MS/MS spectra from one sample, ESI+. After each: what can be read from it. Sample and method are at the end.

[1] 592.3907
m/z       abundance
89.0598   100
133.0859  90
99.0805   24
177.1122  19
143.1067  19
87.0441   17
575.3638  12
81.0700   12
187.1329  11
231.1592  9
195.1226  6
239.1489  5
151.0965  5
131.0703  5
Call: Ion C26H58NO13+, likely [M+NH4]+ of C26H54O13; structure open. Confidence 0.99. Eluted at 330 s.
Peak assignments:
  575.3638: C26H55O13+ (NH3 lost)
  239.1489: C10H23O6+
  231.1592: C12H23O4+
  195.1226: C8H19O5+
  187.1329: C10H19O3+
  177.1122: C8H17O4+
  151.0965: C6H15O4+
  143.1067: C8H15O2+
  133.0859: C6H13O3+
  131.0703: C6H11O3+
  99.0805: C6H11O+
  89.0598: C4H9O2+
  87.0441: C4H7O2+
  81.0700: C6H9+

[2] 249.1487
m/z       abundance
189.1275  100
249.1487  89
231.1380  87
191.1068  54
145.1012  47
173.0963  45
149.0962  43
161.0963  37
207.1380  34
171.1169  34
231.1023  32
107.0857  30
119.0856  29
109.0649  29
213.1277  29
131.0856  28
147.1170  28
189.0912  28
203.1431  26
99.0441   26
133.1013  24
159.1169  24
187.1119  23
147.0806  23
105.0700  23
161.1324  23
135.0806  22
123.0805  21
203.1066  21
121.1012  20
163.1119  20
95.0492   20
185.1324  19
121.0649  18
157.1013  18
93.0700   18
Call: Composition C15H21O3+; not identified further. Confidence 1.00. Eluted at 336 s.
Peak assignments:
  249.1487: C15H21O3+ precursor
  231.1380: C15H19O2+ (H2O lost)
  213.1277: C15H17O+ (2 H2O lost)
  207.1380: C13H19O2+ (C2H2O lost)
  203.1431: C14H19O+ (CH2O2 lost)
  203.1066: C13H15O2+ (C2H6O lost)
  191.1068: C12H15O2+ (C3H6O lost)
  189.1275: C13H17O+ (C2H4O2 lost)
  189.0912: C12H13O2+ (C3H8O lost)
  187.1119: C13H15O+ (C2H6O2 lost)
  185.1324: C14H17+ (CH2O2 + H2O lost)
  173.0963: C12H13O+ (C3H8O2 lost)
  171.1169: C13H15+ (C2H6O3 lost)
  163.1119: C11H15O+ (C4H6O2 lost)
  161.1324: C12H17+ (C3H4O3 lost)
  161.0963: C11H13O+ (C4H8O2 lost)
  159.1169: C12H15+ (C3H6O3 lost)
  157.1013: C12H13+ (C3H8O3 lost)
  149.0962: C10H13O+ (C5H8O2 lost)
  147.1170: C11H15+ (C4H6O3 lost)
  147.0806: C10H11O+ (C5H10O2 lost)
  145.1012: C11H13+ (C4H8O3 lost)
  135.0806: C9H11O+ (C6H10O2 lost)
  133.1013: C10H13+ (C5H8O3 lost)
  131.0856: C10H11+ (C5H10O3 lost)
  121.0649: C8H9O+ (C7H12O2 lost)
  119.0856: C9H11+ (C6H10O3 lost)
  109.0649: C7H9O+ (C8H12O2 lost)
  107.0857: C8H11+ (C7H10O3 lost)
  105.0700: C8H9+ (C7H12O3 lost)
  99.0441: C5H7O2+ (C10H14O lost)
  95.0492: C6H7O+ (C9H14O2 lost)
  93.0700: C7H9+ (C8H12O3 lost)

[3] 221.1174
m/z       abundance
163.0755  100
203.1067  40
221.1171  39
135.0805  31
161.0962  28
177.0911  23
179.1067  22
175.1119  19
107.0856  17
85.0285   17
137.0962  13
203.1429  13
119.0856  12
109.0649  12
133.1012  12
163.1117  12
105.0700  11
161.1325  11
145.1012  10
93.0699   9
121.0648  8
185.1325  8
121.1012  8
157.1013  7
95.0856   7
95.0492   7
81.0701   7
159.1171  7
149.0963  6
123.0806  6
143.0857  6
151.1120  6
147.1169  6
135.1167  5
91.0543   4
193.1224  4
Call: Level 3: related to the [M+H-2H2O]+ ion of artemisinin, CC1CCC2C(C)C(=O)OC3OC4(C)CCC1C32OO4, with -C2H2 (-26.0157 Da). (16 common, 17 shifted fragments) That gives C13H17O3+. The formula is firmer than the structure. Eluted at 343 s.
Peak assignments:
  221.1171: C13H17O3+ precursor
  203.1067: C13H15O2+ (H2O lost)
  193.1224: C12H17O2+ (CO lost)
  179.1067: C11H15O2+ (C2H2O lost)
  177.0911: C11H13O2+ (C2H4O lost)
  175.1119: C12H15O+ (CH2O2 lost)
  163.0755: C10H11O2+ (C3H6O lost)
  161.0962: C11H13O+ (C2H4O2 lost)
  159.1171: C12H15+ (CH2O3 lost)
  157.1013: C12H13+ (CH2O2 + H2O lost)
  151.1120: C10H15O+ (C3H2O2 lost)
  149.0963: C10H13O+ (C3H4O2 lost)
  147.1169: C11H15+ (C2H2O3 lost)
  145.1012: C11H13+ (C2H4O3 lost)
  143.0857: C11H11+ (C2H6O3 lost)
  135.0805: C9H11O+ (C4H6O2 lost)
  133.1012: C10H13+ (C3H4O3 lost)
  121.0648: C8H9O+ (C5H8O2 lost)
  119.0856: C9H11+ (C4H6O3 lost)
  109.0649: C7H9O+ (C6H8O2 lost)
  107.0856: C8H11+ (C5H6O3 lost)
  105.0700: C8H9+ (C5H8O3 lost)
  95.0856: C7H11+ (C6H6O3 lost)
  95.0492: C6H7O+ (C7H10O2 lost)
  93.0699: C7H9+ (C6H8O3 lost)
  91.0543: C7H7+ (C6H10O3 lost)
  81.0701: C6H9+ (C7H8O3 lost)

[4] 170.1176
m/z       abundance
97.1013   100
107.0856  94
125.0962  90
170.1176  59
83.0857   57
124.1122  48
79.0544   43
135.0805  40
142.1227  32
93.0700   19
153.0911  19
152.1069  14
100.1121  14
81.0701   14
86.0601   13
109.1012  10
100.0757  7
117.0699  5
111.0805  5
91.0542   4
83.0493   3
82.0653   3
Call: Composition C9H16NO2+; not identified further. May be an in-source fragment. Confidence 1.00. Eluted at 339 s.
Peak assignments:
  170.1176: C9H16NO2+ precursor
  153.0911: C9H13O2+ (NH3 lost)
  152.1069: C9H14NO+ (H2O lost)
  142.1227: C8H16NO+ (CO lost)
  135.0805: C9H11O+ (H2O + NH3 lost)
  125.0962: C8H13O+ (CH3NO lost)
  124.1122: C8H14N+ (CH2O2 lost)
  117.0699: C9H9+ (2 H2O + NH3 lost)
  111.0805: C7H11O+ (C2H5NO lost)
  109.1012: C8H13+ (CH3NO2 lost)
  107.0856: C8H11+ (CH5NO2 lost)
  100.1121: C6H14N+ (C3H2O2 lost)
  100.0757: C5H10NO+ (C4H6O lost)
  97.1013: C7H13+ (C2H3NO2 lost)
  93.0700: C7H9+ (C2H7NO2 lost)
  86.0601: C4H8NO+ (C5H8O lost)
  83.0857: C6H11+ (C3H5NO2 lost)
  81.0701: C6H9+ (C3H7NO2 lost)
  79.0544: C6H7+ (C3H9NO2 lost)

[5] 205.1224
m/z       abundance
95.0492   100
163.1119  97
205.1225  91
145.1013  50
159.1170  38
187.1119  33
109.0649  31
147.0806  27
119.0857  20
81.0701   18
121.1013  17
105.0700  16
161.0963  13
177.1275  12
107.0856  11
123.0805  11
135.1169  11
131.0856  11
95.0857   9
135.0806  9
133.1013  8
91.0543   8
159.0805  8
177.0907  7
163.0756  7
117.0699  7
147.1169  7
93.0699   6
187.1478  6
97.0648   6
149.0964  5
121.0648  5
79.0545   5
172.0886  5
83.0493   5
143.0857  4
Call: Composition C13H17O2+; not identified further. Confidence 1.00. Eluted at 332 s.
Peak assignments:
  205.1225: C13H17O2+ precursor
  187.1119: C13H15O+ (H2O lost)
  177.1275: C12H17O+ (CO lost)
  177.0907: C11H13O2+ (C2H4 lost)
  163.1119: C11H15O+ (C2H2O lost)
  163.0756: C10H11O2+ (C3H6 lost)
  161.0963: C11H13O+ (C2H4O lost)
  159.1170: C12H15+ (CH2O2 lost)
  159.0805: C11H11O+ (C2H6O lost)
  149.0964: C10H13O+ (C3H4O lost)
  147.1169: C11H15+ (C2H2O2 lost)
  147.0806: C10H11O+ (C3H6O lost)
  145.1013: C11H13+ (C2H4O2 lost)
  143.0857: C11H11+ (C2H6O2 lost)
  135.1169: C10H15+ (C3H2O2 lost)
  135.0806: C9H11O+ (C4H6O lost)
  133.1013: C10H13+ (C3H4O2 lost)
  131.0856: C10H11+ (C3H6O2 lost)
  121.0648: C8H9O+ (C5H8O lost)
  119.0857: C9H11+ (C4H6O2 lost)
  117.0699: C9H9+ (C4H8O2 lost)
  109.0649: C7H9O+ (C6H8O lost)
  107.0856: C8H11+ (C5H6O2 lost)
  105.0700: C8H9+ (C5H8O2 lost)
  97.0648: C6H9O+ (C7H8O lost)
  95.0857: C7H11+ (C6H6O2 lost)
  95.0492: C6H7O+ (C7H10O lost)
  93.0699: C7H9+ (C6H8O2 lost)
  91.0543: C7H7+ (C6H10O2 lost)
  83.0493: C5H7O+ (C8H10O lost)
  81.0701: C6H9+ (C7H8O2 lost)
  79.0545: C6H7+ (C7H10O2 lost)

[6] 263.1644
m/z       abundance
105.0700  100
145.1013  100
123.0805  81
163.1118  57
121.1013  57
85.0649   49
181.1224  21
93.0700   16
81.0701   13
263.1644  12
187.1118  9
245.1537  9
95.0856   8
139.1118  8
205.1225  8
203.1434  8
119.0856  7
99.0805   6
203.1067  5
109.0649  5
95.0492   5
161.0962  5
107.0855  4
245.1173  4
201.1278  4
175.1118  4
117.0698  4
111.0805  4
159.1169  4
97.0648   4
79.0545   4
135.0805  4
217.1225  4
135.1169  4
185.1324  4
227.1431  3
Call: Composition C16H23O3+; not identified further. Confidence 1.00. Eluted at 346 s.
Peak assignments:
  263.1644: C16H23O3+ precursor
  245.1537: C16H21O2+ (H2O lost)
  205.1225: C13H17O2+ (C3H6O lost)
  203.1434: C14H19O+ (C2H4O2 lost)
  203.1067: C13H15O2+ (C3H8O lost)
  201.1278: C14H17O+ (C2H6O2 lost)
  187.1118: C13H15O+ (C3H8O2 lost)
  181.1224: C11H17O2+ (C5H6O lost)
  175.1118: C12H15O+ (C4H8O2 lost)
  163.1118: C11H15O+ (C5H8O2 lost)
  161.0962: C11H13O+ (C5H10O2 lost)
  145.1013: C11H13+ (C5H10O3 lost)
  139.1118: C9H15O+ (C7H8O2 lost)
  119.0856: C9H11+ (C7H12O3 lost)
  117.0698: C9H9+ (C7H14O3 lost)
  109.0649: C7H9O+ (C9H14O2 lost)
  107.0855: C8H11+ (C8H12O3 lost)
  105.0700: C8H9+ (C8H14O3 lost)
  99.0805: C6H11O+ (C10H12O2 lost)
  95.0856: C7H11+ (C9H12O3 lost)
  95.0492: C6H7O+ (C10H16O2 lost)
  93.0700: C7H9+ (C9H14O3 lost)
  85.0649: C5H9O+ (C11H14O2 lost)
  81.0701: C6H9+ (C10H14O3 lost)

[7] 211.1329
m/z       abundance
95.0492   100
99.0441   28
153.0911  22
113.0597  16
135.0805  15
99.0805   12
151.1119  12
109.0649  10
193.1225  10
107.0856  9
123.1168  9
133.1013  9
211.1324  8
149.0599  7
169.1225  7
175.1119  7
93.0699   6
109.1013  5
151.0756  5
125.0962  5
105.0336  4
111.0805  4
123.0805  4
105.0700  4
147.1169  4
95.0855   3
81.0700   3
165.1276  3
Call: Ion C12H19O3+, likely [M+H]+ of C12H18O3; structure open. Confidence 0.77. Eluted at 343 s.
Peak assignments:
  211.1324: C12H19O3+ precursor
  193.1225: C12H17O2+ (H2O lost)
  175.1119: C12H15O+ (2 H2O lost)
  169.1225: C10H17O2+ (C2H2O lost)
  153.0911: C9H13O2+ (C3H6O lost)
  151.1119: C10H15O+ (C2H4O2 lost)
  151.0756: C9H11O2+ (C3H8O lost)
  149.0599: C9H9O2+ (C3H10O lost)
  135.0805: C9H11O+ (C3H8O2 lost)
  133.1013: C10H13+ (C2H6O3 lost)
  125.0962: C8H13O+ (C4H6O2 lost)
  123.1168: C9H15+ (C3H4O3 lost)
  113.0597: C6H9O2+ (C6H10O lost)
  111.0805: C7H11O+ (C5H8O2 lost)
  109.1013: C8H13+ (C4H6O3 lost)
  109.0649: C7H9O+ (C5H10O2 lost)
  107.0856: C8H11+ (C4H8O3 lost)
  105.0336: C7H5O+ (C5H14O2 lost)
  99.0805: C6H11O+ (C6H8O2 lost)
  99.0441: C5H7O2+ (C7H12O lost)
  95.0492: C6H7O+ (C6H12O2 lost)
  93.0699: C7H9+ (C5H10O3 lost)

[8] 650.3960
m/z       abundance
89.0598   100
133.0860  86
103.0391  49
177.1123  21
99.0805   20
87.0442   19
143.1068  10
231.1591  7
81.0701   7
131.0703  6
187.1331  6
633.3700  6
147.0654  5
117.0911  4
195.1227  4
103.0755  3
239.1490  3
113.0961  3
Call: Ion C28H60NO15+, likely [M+NH4]+ of C28H56O15; structure open. Confidence 0.96. Eluted at 345 s.
Peak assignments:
  633.3700: C28H57O15+ (NH3 lost)
  231.1591: C12H23O4+
  187.1331: C10H19O3+
  177.1123: C8H17O4+
  147.0654: C6H11O4+
  143.1068: C8H15O2+
  133.0860: C6H13O3+
  131.0703: C6H11O3+
  103.0391: C4H7O3+
  99.0805: C6H11O+
  89.0598: C4H9O2+
  87.0442: C4H7O2+
  81.0701: C6H9+

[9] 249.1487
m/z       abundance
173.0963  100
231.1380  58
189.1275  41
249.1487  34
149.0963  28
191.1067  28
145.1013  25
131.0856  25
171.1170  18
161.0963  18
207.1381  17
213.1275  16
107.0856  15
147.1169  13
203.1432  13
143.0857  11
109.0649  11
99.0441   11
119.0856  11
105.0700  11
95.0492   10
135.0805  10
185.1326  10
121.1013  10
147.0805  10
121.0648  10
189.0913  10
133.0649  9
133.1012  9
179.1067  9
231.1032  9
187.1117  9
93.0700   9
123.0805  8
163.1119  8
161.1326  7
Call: Composition C15H21O3+; not identified further. Likely class: Prenol lipids. Confidence 1.00. Eluted at 342 s.
Peak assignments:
  249.1487: C15H21O3+ precursor
  231.1380: C15H19O2+ (H2O lost)
  213.1275: C15H17O+ (2 H2O lost)
  207.1381: C13H19O2+ (C2H2O lost)
  203.1432: C14H19O+ (CH2O2 lost)
  191.1067: C12H15O2+ (C3H6O lost)
  189.1275: C13H17O+ (C2H4O2 lost)
  189.0913: C12H13O2+ (C3H8O lost)
  187.1117: C13H15O+ (C2H6O2 lost)
  185.1326: C14H17+ (CH2O2 + H2O lost)
  179.1067: C11H15O2+ (C4H6O lost)
  173.0963: C12H13O+ (C3H8O2 lost)
  171.1170: C13H15+ (C2H6O3 lost)
  163.1119: C11H15O+ (C4H6O2 lost)
  161.1326: C12H17+ (C3H4O3 lost)
  161.0963: C11H13O+ (C4H8O2 lost)
  149.0963: C10H13O+ (C5H8O2 lost)
  147.1169: C11H15+ (C4H6O3 lost)
  147.0805: C10H11O+ (C5H10O2 lost)
  145.1013: C11H13+ (C4H8O3 lost)
  143.0857: C11H11+ (C4H10O3 lost)
  135.0805: C9H11O+ (C6H10O2 lost)
  133.1012: C10H13+ (C5H8O3 lost)
  133.0649: C9H9O+ (C6H12O2 lost)
  131.0856: C10H11+ (C5H10O3 lost)
  121.0648: C8H9O+ (C7H12O2 lost)
  119.0856: C9H11+ (C6H10O3 lost)
  109.0649: C7H9O+ (C8H12O2 lost)
  107.0856: C8H11+ (C7H10O3 lost)
  105.0700: C8H9+ (C7H12O3 lost)
  99.0441: C5H7O2+ (C10H14O lost)
  95.0492: C6H7O+ (C9H14O2 lost)
  93.0700: C7H9+ (C8H12O3 lost)

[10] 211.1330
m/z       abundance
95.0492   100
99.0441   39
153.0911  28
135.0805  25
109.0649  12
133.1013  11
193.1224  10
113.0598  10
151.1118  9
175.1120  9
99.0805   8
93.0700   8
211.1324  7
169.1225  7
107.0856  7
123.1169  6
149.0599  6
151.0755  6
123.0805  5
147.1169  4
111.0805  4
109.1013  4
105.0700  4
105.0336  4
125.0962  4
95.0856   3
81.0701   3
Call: Composition C12H19O3+; not identified further. Confidence 1.00. Eluted at 336 s.
Peak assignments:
  211.1324: C12H19O3+ precursor
  193.1224: C12H17O2+ (H2O lost)
  175.1120: C12H15O+ (2 H2O lost)
  169.1225: C10H17O2+ (C2H2O lost)
  153.0911: C9H13O2+ (C3H6O lost)
  151.1118: C10H15O+ (C2H4O2 lost)
  151.0755: C9H11O2+ (C3H8O lost)
  149.0599: C9H9O2+ (C3H10O lost)
  147.1169: C11H15+ (CH2O2 + H2O lost)
  135.0805: C9H11O+ (C3H8O2 lost)
  133.1013: C10H13+ (C2H6O3 lost)
  123.1169: C9H15+ (C3H4O3 lost)
  113.0598: C6H9O2+ (C6H10O lost)
  111.0805: C7H11O+ (C5H8O2 lost)
  109.1013: C8H13+ (C4H6O3 lost)
  109.0649: C7H9O+ (C5H10O2 lost)
  107.0856: C8H11+ (C4H8O3 lost)
  105.0700: C8H9+ (C4H10O3 lost)
  99.0805: C6H11O+ (C6H8O2 lost)
  99.0441: C5H7O2+ (C7H12O lost)
  95.0492: C6H7O+ (C6H12O2 lost)
  93.0700: C7H9+ (C5H10O3 lost)

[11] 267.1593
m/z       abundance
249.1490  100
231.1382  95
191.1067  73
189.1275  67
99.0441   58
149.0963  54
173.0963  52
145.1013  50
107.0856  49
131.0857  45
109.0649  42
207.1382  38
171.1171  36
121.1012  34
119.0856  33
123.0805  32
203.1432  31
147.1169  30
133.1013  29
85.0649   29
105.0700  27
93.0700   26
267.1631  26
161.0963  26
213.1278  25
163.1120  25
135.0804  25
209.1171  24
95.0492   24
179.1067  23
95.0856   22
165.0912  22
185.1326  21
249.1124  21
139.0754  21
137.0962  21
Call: Composition C15H23O4+; not identified further. Confidence 1.00. Eluted at 339 s.
Peak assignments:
  249.1490: C15H21O3+ (H2O lost)
  231.1382: C15H19O2+ (2 H2O lost)
  213.1278: C15H17O+ (3 H2O lost)
  209.1171: C12H17O3+ (C3H6O lost)
  207.1382: C13H19O2+ (C2H4O2 lost)
  203.1432: C14H19O+ (CH2O2 + H2O lost)
  191.1067: C12H15O2+ (C3H8O2 lost)
  189.1275: C13H17O+ (C2H6O3 lost)
  185.1326: C14H17+ (CH6O4 lost)
  179.1067: C11H15O2+ (C4H8O2 lost)
  173.0963: C12H13O+ (C3H10O3 lost)
  171.1171: C13H15+ (C2H8O4 lost)
  165.0912: C10H13O2+ (C5H10O2 lost)
  163.1120: C11H15O+ (C4H8O3 lost)
  161.0963: C11H13O+ (C4H10O3 lost)
  149.0963: C10H13O+ (C5H10O3 lost)
  147.1169: C11H15+ (C4H8O4 lost)
  145.1013: C11H13+ (C4H10O4 lost)
  139.0754: C8H11O2+ (C7H12O2 lost)
  137.0962: C9H13O+ (C6H10O3 lost)
  135.0804: C9H11O+ (C6H12O3 lost)
  133.1013: C10H13+ (C5H10O4 lost)
  131.0857: C10H11+ (C5H12O4 lost)
  119.0856: C9H11+ (C6H12O4 lost)
  109.0649: C7H9O+ (C8H14O3 lost)
  107.0856: C8H11+ (C7H12O4 lost)
  105.0700: C8H9+ (C7H14O4 lost)
  99.0441: C5H7O2+ (C10H16O2 lost)
  95.0856: C7H11+ (C8H12O4 lost)
  95.0492: C6H7O+ (C9H16O3 lost)
  93.0700: C7H9+ (C8H14O4 lost)
  85.0649: C5H9O+ (C10H14O3 lost)

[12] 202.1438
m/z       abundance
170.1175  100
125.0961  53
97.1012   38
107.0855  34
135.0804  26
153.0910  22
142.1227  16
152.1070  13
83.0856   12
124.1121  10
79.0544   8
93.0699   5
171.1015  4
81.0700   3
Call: Ion C10H20NO3+, likely [M+H]+ of C10H19NO3; structure open. Confidence 0.99. Eluted at 337 s.
Peak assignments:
  171.1015: C9H15O3+ (CH5N lost)
  170.1175: C9H16NO2+ (CH4O lost)
  153.0910: C9H13O2+ (CH7NO lost)
  152.1070: C9H14NO+ (CH6O2 lost)
  142.1227: C8H16NO+ (C2H4O2 lost)
  135.0804: C9H11O+ (CH9NO2 lost)
  125.0961: C8H13O+ (C2H7NO2 lost)
  124.1121: C8H14N+ (C2H6O3 lost)
  107.0855: C8H11+ (C2H9NO3 lost)
  97.1012: C7H13+ (C3H7NO3 lost)
  93.0699: C7H9+ (C3H11NO3 lost)
  83.0856: C6H11+ (C4H9NO3 lost)
  79.0544: C6H7+ (C4H13NO3 lost)
Candidates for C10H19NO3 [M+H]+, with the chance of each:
  methyl 9-amino-9-oxononanoate, COC(=O)CCCCCCCC(N)=O: 0.42
  10-amino-10-oxodecanoic acid, NC(=O)CCCCCCCCC(=O)O: 0.03
  8-amino-3,6-dimethyl-8-oxooctanoic acid, CC(CCC(C)CC(=O)O)CC(N)=O: 0.03
  other: 0.52

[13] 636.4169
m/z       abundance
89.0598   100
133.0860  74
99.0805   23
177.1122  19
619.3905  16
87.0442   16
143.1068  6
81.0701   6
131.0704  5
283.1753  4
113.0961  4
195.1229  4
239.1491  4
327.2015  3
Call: Ion C28H62NO14+, likely [M+NH4]+ of C28H58O14; structure open. Confidence 0.99. Eluted at 331 s.
Peak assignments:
  619.3905: C28H59O14+ (NH3 lost)
  283.1753: C12H27O7+
  177.1122: C8H17O4+
  143.1068: C8H15O2+
  133.0860: C6H13O3+
  131.0704: C6H11O3+
  113.0961: C7H13O+
  99.0805: C6H11O+
  89.0598: C4H9O2+
  87.0442: C4H7O2+
  81.0701: C6H9+

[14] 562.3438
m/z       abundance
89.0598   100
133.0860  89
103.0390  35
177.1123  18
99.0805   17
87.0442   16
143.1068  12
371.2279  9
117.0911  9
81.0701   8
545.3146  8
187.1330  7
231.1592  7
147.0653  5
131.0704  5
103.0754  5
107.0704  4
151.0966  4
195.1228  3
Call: Ion C24H52NO13+, likely [M+NH4]+ of C24H48O13; structure open. Confidence 0.99. Eluted at 330 s.
Peak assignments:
  371.2279: C16H35O9+ (C8H17NO4 lost)
  231.1592: C12H23O4+
  187.1330: C10H19O3+
  177.1123: C8H17O4+
  147.0653: C6H11O4+
  143.1068: C8H15O2+
  133.0860: C6H13O3+
  131.0704: C6H11O3+
  117.0911: C6H13O2+
  103.0754: C5H11O2+
  103.0390: C4H7O3+
  99.0805: C6H11O+
  89.0598: C4H9O2+
  87.0442: C4H7O2+
  81.0701: C6H9+

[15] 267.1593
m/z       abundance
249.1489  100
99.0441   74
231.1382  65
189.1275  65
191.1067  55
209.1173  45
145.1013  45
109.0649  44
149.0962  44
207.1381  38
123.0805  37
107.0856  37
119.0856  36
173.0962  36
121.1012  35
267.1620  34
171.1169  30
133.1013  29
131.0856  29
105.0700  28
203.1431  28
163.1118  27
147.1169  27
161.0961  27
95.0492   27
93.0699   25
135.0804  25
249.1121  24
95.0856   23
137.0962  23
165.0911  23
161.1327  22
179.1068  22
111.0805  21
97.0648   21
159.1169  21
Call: Composition C15H23O4+; not identified further. Confidence 1.00. Eluted at 333 s.
Peak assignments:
  267.1620: C15H23O4+ precursor
  249.1489: C15H21O3+ (H2O lost)
  231.1382: C15H19O2+ (2 H2O lost)
  209.1173: C12H17O3+ (C3H6O lost)
  207.1381: C13H19O2+ (C2H4O2 lost)
  203.1431: C14H19O+ (CH2O2 + H2O lost)
  191.1067: C12H15O2+ (C3H8O2 lost)
  189.1275: C13H17O+ (C2H6O3 lost)
  179.1068: C11H15O2+ (C4H8O2 lost)
  173.0962: C12H13O+ (C3H10O3 lost)
  171.1169: C13H15+ (C2H8O4 lost)
  165.0911: C10H13O2+ (C5H10O2 lost)
  163.1118: C11H15O+ (C4H8O3 lost)
  161.1327: C12H17+ (C3H6O4 lost)
  161.0961: C11H13O+ (C4H10O3 lost)
  159.1169: C12H15+ (C3H8O4 lost)
  149.0962: C10H13O+ (C5H10O3 lost)
  147.1169: C11H15+ (C4H8O4 lost)
  145.1013: C11H13+ (C4H10O4 lost)
  137.0962: C9H13O+ (C6H10O3 lost)
  135.0804: C9H11O+ (C6H12O3 lost)
  133.1013: C10H13+ (C5H10O4 lost)
  131.0856: C10H11+ (C5H12O4 lost)
  119.0856: C9H11+ (C6H12O4 lost)
  111.0805: C7H11O+ (C8H12O3 lost)
  109.0649: C7H9O+ (C8H14O3 lost)
  107.0856: C8H11+ (C7H12O4 lost)
  105.0700: C8H9+ (C7H14O4 lost)
  99.0441: C5H7O2+ (C10H16O2 lost)
  97.0648: C6H9O+ (C9H14O3 lost)
  95.0856: C7H11+ (C8H12O4 lost)
  95.0492: C6H7O+ (C9H16O3 lost)
  93.0699: C7H9+ (C8H14O4 lost)

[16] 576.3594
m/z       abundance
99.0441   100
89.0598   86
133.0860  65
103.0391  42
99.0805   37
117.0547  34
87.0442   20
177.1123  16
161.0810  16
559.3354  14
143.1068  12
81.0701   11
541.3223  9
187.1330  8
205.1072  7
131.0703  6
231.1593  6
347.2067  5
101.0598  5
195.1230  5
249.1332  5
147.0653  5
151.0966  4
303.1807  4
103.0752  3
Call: Ion C25H54NO13+, likely [M+NH4]+ of C25H50O13; structure open. Confidence 0.99. Eluted at 336 s.
Peak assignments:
  541.3223: C25H49O12+ (H2O + NH3 lost)
  249.1332: C11H21O6+
  231.1593: C12H23O4+
  205.1072: C9H17O5+
  195.1230: C8H19O5+
  187.1330: C10H19O3+
  177.1123: C8H17O4+
  161.0810: C7H13O4+
  147.0653: C6H11O4+
  143.1068: C8H15O2+
  133.0860: C6H13O3+
  131.0703: C6H11O3+
  117.0547: C5H9O3+
  103.0391: C4H7O3+
  101.0598: C5H9O2+
  99.0805: C6H11O+
  99.0441: C5H7O2+
  89.0598: C4H9O2+
  87.0442: C4H7O2+
  81.0701: C6H9+

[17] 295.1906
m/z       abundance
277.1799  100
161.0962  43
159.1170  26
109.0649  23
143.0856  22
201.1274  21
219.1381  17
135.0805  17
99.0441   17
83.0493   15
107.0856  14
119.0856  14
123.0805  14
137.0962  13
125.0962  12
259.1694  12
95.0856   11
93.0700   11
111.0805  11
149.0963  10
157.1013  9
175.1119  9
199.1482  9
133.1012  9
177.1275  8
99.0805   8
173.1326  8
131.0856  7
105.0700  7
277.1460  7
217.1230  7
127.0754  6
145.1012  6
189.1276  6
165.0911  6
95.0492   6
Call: Ion C17H27O4+, likely [M+H]+ of C17H26O4; structure open. Confidence 0.92. Eluted at 328 s.
Peak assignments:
  277.1799: C17H25O3+ (H2O lost)
  259.1694: C17H23O2+ (2 H2O lost)
  219.1381: C14H19O2+ (C3H8O2 lost)
  217.1230: C14H17O2+ (C3H10O2 lost)
  201.1274: C14H17O+ (C3H10O3 lost)
  199.1482: C15H19+ (C2H8O4 lost)
  189.1276: C13H17O+ (C4H10O3 lost)
  177.1275: C12H17O+ (C5H10O3 lost)
  175.1119: C12H15O+ (C5H12O3 lost)
  173.1326: C13H17+ (C4H10O4 lost)
  165.0911: C10H13O2+ (C7H14O2 lost)
  161.0962: C11H13O+ (C6H14O3 lost)
  159.1170: C12H15+ (C5H12O4 lost)
  157.1013: C12H13+ (C5H14O4 lost)
  149.0963: C10H13O+ (C7H14O3 lost)
  145.1012: C11H13+ (C6H14O4 lost)
  143.0856: C11H11+ (C6H16O4 lost)
  137.0962: C9H13O+ (C8H14O3 lost)
  135.0805: C9H11O+ (C8H16O3 lost)
  133.1012: C10H13+ (C7H14O4 lost)
  131.0856: C10H11+ (C7H16O4 lost)
  127.0754: C7H11O2+ (C10H16O2 lost)
  125.0962: C8H13O+ (C9H14O3 lost)
  119.0856: C9H11+ (C8H16O4 lost)
  111.0805: C7H11O+ (C10H16O3 lost)
  109.0649: C7H9O+ (C10H18O3 lost)
  107.0856: C8H11+ (C9H16O4 lost)
  105.0700: C8H9+ (C9H18O4 lost)
  99.0805: C6H11O+ (C11H16O3 lost)
  99.0441: C5H7O2+ (C12H20O2 lost)
  95.0856: C7H11+
  95.0492: C6H7O+
  93.0700: C7H9+
  83.0493: C5H7O+

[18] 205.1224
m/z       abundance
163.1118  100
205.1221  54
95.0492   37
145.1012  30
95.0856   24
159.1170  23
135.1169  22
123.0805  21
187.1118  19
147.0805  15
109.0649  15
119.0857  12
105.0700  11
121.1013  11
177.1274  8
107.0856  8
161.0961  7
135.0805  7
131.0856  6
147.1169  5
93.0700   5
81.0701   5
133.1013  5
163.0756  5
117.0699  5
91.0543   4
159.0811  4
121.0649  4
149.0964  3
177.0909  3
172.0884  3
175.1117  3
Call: Composition C13H17O2+; not identified further. Confidence 1.00. Eluted at 343 s.
Peak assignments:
  205.1221: C13H17O2+ precursor
  187.1118: C13H15O+ (H2O lost)
  177.1274: C12H17O+ (CO lost)
  163.1118: C11H15O+ (C2H2O lost)
  163.0756: C10H11O2+ (C3H6 lost)
  161.0961: C11H13O+ (C2H4O lost)
  159.1170: C12H15+ (CH2O2 lost)
  147.1169: C11H15+ (C2H2O2 lost)
  147.0805: C10H11O+ (C3H6O lost)
  145.1012: C11H13+ (C2H4O2 lost)
  135.1169: C10H15+ (C3H2O2 lost)
  135.0805: C9H11O+ (C4H6O lost)
  133.1013: C10H13+ (C3H4O2 lost)
  131.0856: C10H11+ (C3H6O2 lost)
  119.0857: C9H11+ (C4H6O2 lost)
  117.0699: C9H9+ (C4H8O2 lost)
  109.0649: C7H9O+ (C6H8O lost)
  107.0856: C8H11+ (C5H6O2 lost)
  105.0700: C8H9+ (C5H8O2 lost)
  95.0856: C7H11+ (C6H6O2 lost)
  95.0492: C6H7O+ (C7H10O lost)
  93.0700: C7H9+ (C6H8O2 lost)
  91.0543: C7H7+ (C6H10O2 lost)
  81.0701: C6H9+ (C7H8O2 lost)

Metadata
Source given for the study: environmental samples
MS platform: Q Exactive
Study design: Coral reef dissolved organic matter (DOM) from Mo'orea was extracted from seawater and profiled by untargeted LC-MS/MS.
Setting: coral reef, Mo'orea
Method: Q Exactive LC-MS/MS, PPL extract
Material: seawater DOM (PPL extract)
Title: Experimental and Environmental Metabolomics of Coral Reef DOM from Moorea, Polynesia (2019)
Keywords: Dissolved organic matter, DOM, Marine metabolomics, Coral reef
